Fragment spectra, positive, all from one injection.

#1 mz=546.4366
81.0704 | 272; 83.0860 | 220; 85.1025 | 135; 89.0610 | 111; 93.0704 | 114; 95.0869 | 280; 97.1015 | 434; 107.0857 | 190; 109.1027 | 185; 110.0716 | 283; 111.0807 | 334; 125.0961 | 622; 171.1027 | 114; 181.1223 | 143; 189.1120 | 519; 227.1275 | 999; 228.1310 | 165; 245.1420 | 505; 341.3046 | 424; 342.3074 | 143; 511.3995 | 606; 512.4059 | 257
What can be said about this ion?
Composition C30H60NO7+; not identified further. Likely class: Glycerolipids. Estimated probability 0.99. RT = 364 s.
Peak formulas, by exact mass: 81.0704 = C6H9+ | 83.0860 = C6H11+ | 93.0704 = C7H9+ | 97.1015 = C7H13+ | 107.0857 = C8H11+ | 111.0807 = C7H11O+ | 181.1223 = C11H17O2+ | 189.1120 = C9H17O4+ | 227.1275 = C12H19O4+ | 245.1420 = C15H19NO2+• | 341.3046 = C21H41O3+ | 511.3995 = C30H55O6+

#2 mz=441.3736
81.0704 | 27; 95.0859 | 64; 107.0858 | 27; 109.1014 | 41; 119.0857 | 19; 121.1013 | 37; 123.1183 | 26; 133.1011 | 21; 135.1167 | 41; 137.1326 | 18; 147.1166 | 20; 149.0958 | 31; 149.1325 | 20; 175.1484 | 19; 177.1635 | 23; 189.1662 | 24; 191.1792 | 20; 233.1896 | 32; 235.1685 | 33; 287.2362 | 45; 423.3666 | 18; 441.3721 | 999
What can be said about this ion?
Putatively 11-oxo-alpha-amyrin (C30H48O2, [M+H]+): CC1CCC2(C)CCC3(C)C(=CC(=O)C4C5(C)CCC(O)C(C)(C)C5CCC43C)C2C1C. (Lipids and lipid-like molecules / Prenol lipids). RT = 366 s.
Peak formulas, by exact mass: 81.0704 = C6H9+ | 95.0859 = C7H11+ | 107.0858 = C8H11+ | 109.1014 = C8H13+ | 119.0857 = C9H11+ | 135.1167 = C10H15+ | 137.1326 = C10H17+ | 147.1166 = C11H15+ | 149.1325 = C11H17+ | 175.1484 = C13H19+ | 177.1635 = C13H21+ | 191.1792 = C14H23+ | 233.1896 = C16H25O+ | 235.1685 = C15H23O2+ | 287.2362 = C20H31O+ | 441.3721 = C30H49O2+ precursor

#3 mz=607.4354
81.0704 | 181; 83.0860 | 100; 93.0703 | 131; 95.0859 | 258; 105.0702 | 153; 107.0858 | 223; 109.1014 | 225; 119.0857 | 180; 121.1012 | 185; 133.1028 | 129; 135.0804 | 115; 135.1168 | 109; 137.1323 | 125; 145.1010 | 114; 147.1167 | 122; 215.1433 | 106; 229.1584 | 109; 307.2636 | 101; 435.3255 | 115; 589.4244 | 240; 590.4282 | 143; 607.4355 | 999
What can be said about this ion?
Tentative composition C39H59O5+. This ion alone may not settle the call. Estimated probability 0.54. RT = 343 s.
Peak formulas, by exact mass: 81.0704 = C6H9+ | 83.0860 = C6H11+ | 93.0703 = C7H9+ | 95.0859 = C7H11+ | 105.0702 = C8H9+ | 107.0858 = C8H11+ | 109.1014 = C8H13+ | 119.0857 = C9H11+ | 135.1168 = C10H15+ | 137.1323 = C10H17+ | 145.1010 = C11H13+ | 147.1167 = C11H15+ | 215.1433 = C15H19O+ | 229.1584 = C16H21O+ | 307.2636 = C20H35O2+ | 435.3255 = C30H43O2+ | 589.4244 = C39H57O4+ | 607.4355 = C39H59O5+ precursor

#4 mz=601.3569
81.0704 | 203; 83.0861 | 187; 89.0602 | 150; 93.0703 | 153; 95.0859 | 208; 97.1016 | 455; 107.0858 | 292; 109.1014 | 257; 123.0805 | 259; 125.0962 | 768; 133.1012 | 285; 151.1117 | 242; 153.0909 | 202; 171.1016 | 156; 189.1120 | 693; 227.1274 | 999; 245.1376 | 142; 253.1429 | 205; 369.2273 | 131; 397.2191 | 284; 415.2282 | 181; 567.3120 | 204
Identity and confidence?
Composition C31H53O11+; not identified further. This ion alone may not settle the call. Estimated probability 0.91. RT = 302 s.
Peak formulas, by exact mass: 81.0704 = C6H9+ | 83.0861 = C6H11+ | 89.0602 = C4H9O2+ | 93.0703 = C7H9+ | 95.0859 = C7H11+ | 97.1016 = C7H13+ | 107.0858 = C8H11+ | 109.1014 = C8H13+ | 151.1117 = C10H15O+ | 171.1016 = C9H15O3+ | 189.1120 = C9H17O4+ | 227.1274 = C12H19O4+ | 245.1376 = C12H21O5+ | 253.1429 = C14H21O4+ | 369.2273 = C20H33O6+

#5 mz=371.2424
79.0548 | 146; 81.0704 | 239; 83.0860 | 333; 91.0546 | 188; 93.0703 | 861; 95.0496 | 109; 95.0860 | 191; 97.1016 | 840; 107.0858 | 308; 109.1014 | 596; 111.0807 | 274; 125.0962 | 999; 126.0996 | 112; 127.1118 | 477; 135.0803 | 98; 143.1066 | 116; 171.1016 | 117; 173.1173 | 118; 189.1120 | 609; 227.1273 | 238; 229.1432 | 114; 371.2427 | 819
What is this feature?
Tentative composition C20H35O6+. Estimated probability 0.88. RT = 302 s.
Peak formulas, by exact mass: 79.0548 = C6H7+ | 81.0704 = C6H9+ | 83.0860 = C6H11+ | 91.0546 = C7H7+ | 93.0703 = C7H9+ | 95.0496 = C6H7O+ | 95.0860 = C7H11+ | 97.1016 = C7H13+ | 107.0858 = C8H11+ | 109.1014 = C8H13+ | 111.0807 = C7H11O+ | 127.1118 = C8H15O+ | 143.1066 = C8H15O2+ | 171.1016 = C9H15O3+ | 173.1173 = C9H17O3+ | 189.1120 = C9H17O4+ | 227.1273 = C12H19O4+ | 229.1432 = C12H21O4+ | 371.2427 = C20H35O6+ precursor

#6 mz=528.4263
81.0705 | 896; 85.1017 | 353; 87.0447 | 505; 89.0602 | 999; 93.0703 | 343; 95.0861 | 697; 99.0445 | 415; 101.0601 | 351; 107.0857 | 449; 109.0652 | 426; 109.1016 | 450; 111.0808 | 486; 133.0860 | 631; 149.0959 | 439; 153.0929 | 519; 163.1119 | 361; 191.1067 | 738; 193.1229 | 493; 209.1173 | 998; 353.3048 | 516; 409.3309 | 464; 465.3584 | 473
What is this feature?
Ion C30H58NO6+; neutral C30H57NO6, RDBE 3; structure open. RT = 360 s.
Peak formulas, by exact mass: 81.0705 = C6H9+ | 85.1017 = C6H13+ | 87.0447 = C4H7O2+ | 93.0703 = C7H9+ | 95.0861 = C7H11+ | 99.0445 = C5H7O2+ | 101.0601 = C5H9O2+ | 107.0857 = C8H11+ | 109.0652 = C7H9O+ | 109.1016 = C8H13+ | 111.0808 = C7H11O+ | 163.1119 = C11H15O+ | 191.1067 = C12H15O2+ | 193.1229 = C12H17O2+ | 209.1173 = C12H17O3+ | 353.3048 = C22H41O3+ | 409.3309 = C25H45O4+ | 465.3584 = C28H49O5+

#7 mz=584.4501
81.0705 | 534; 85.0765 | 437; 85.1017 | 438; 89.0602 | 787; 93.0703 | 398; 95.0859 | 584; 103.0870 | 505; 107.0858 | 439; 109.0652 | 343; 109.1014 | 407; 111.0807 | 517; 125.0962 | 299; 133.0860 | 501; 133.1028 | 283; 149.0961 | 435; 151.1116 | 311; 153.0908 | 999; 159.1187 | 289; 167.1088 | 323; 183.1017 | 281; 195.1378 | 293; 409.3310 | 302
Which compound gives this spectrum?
Composition C33H62NO7+; not identified further. Estimated probability 0.93. RT = 358 s.
Peak formulas, by exact mass: 81.0705 = C6H9+ | 85.1017 = C6H13+ | 93.0703 = C7H9+ | 95.0859 = C7H11+ | 107.0858 = C8H11+ | 109.0652 = C7H9O+ | 109.1014 = C8H13+ | 111.0807 = C7H11O+ | 151.1116 = C10H15O+ | 183.1017 = C10H15O3+ | 195.1378 = C12H19O2+ | 409.3310 = C25H45O4+

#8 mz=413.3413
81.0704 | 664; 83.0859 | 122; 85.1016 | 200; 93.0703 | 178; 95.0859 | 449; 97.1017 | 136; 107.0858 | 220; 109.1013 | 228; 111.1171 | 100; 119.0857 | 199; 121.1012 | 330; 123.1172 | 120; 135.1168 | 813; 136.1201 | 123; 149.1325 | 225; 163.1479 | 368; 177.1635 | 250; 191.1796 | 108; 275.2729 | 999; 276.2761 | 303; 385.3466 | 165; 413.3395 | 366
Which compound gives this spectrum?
Composition C28H45O2+; not identified further. Estimated probability 0.96. RT = 360 s.
Peak formulas, by exact mass: 81.0704 = C6H9+ | 83.0859 = C6H11+ | 85.1016 = C6H13+ | 93.0703 = C7H9+ | 95.0859 = C7H11+ | 97.1017 = C7H13+ | 107.0858 = C8H11+ | 109.1013 = C8H13+ | 111.1171 = C8H15+ | 119.0857 = C9H11+ | 123.1172 = C9H15+ | 135.1168 = C10H15+ | 149.1325 = C11H17+ | 163.1479 = C12H19+ | 177.1635 = C13H21+ | 191.1796 = C14H23+ | 275.2729 = C20H35+ | 385.3466 = C27H45O+ | 413.3395 = C28H45O2+ precursor

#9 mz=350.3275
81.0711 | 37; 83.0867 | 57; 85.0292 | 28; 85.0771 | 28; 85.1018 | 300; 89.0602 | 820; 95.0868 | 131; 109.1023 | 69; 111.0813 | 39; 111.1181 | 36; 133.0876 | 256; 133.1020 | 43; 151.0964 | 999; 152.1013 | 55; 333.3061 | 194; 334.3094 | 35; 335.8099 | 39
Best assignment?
C19H44NO4+; most likely C19H40O4 as [M+NH4]+. No structure assigned. Likely class: Organooxygen compounds. Estimated probability 0.91. RT = 377 s.
Chance of each structure for C19H40O4 [M+NH4]+: 2-[2-(2-tridecoxyethoxy)ethoxy]ethanol, CCCCCCCCCCCCCOCCOCCOCCO: 0.50 | 2-[2-(2-tridecan-2-yloxyethoxy)ethoxy]ethanol, CCCCCCCCCCCC(C)OCCOCCOCCO: 0.09 | not listed: 0.41
Peak formulas, by exact mass: 85.1018 = C6H13+ | 151.0964 = C6H15O4+

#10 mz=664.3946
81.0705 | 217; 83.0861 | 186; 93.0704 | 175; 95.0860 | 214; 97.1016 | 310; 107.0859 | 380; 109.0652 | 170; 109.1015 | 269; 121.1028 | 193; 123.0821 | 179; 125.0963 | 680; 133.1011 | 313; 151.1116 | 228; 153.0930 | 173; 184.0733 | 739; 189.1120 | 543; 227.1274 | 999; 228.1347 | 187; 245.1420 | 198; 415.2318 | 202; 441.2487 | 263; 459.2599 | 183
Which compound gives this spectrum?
phosphatidylcholine; PC 28:7; C36H58NO8P; [M+H]+. RT = 283 s.
Peak formulas, by exact mass: 81.0705 = C6H9+ | 83.0861 = C6H11+ | 93.0704 = C7H9+ | 95.0860 = C7H11+ | 97.1016 = C7H13+ | 107.0859 = C8H11+ | 109.0652 = C7H9O+ | 109.1015 = C8H13+ | 151.1116 = C10H15O+ | 184.0733 = C5H15NO4P+ | 189.1120 = C9H17O4+ | 227.1274 = C12H19O4+ | 245.1420 = C15H19NO2+•

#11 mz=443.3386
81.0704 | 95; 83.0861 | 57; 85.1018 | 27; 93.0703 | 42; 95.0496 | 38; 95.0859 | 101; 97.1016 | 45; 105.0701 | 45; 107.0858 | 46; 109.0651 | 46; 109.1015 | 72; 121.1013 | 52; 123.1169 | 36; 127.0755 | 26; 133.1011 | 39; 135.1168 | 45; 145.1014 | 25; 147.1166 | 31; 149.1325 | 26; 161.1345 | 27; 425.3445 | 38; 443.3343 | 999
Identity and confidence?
Formula only (level 4): C25H46O6, [M+H]+. RT = 349 s.
Peak formulas, by exact mass: 81.0704 = C6H9+ | 83.0861 = C6H11+ | 85.1018 = C6H13+ | 93.0703 = C7H9+ | 95.0496 = C6H7O+ | 95.0859 = C7H11+ | 97.1016 = C7H13+ | 105.0701 = C8H9+ | 107.0858 = C8H11+ | 109.0651 = C7H9O+ | 109.1015 = C8H13+ | 123.1169 = C9H15+ | 127.0755 = C7H11O2+ | 135.1168 = C10H15+ | 145.1014 = C11H13+ | 147.1166 = C11H15+ | 149.1325 = C11H17+ | 443.3343 = C25H47O6+ precursor

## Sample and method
Listed for the study as a whole: Homo sapiens, environmental samples
Instrument: Orbitrap (Q-Exactive)
Study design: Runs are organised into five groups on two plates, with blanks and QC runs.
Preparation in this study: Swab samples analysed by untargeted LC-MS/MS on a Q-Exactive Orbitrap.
Sample metadata: material: swab
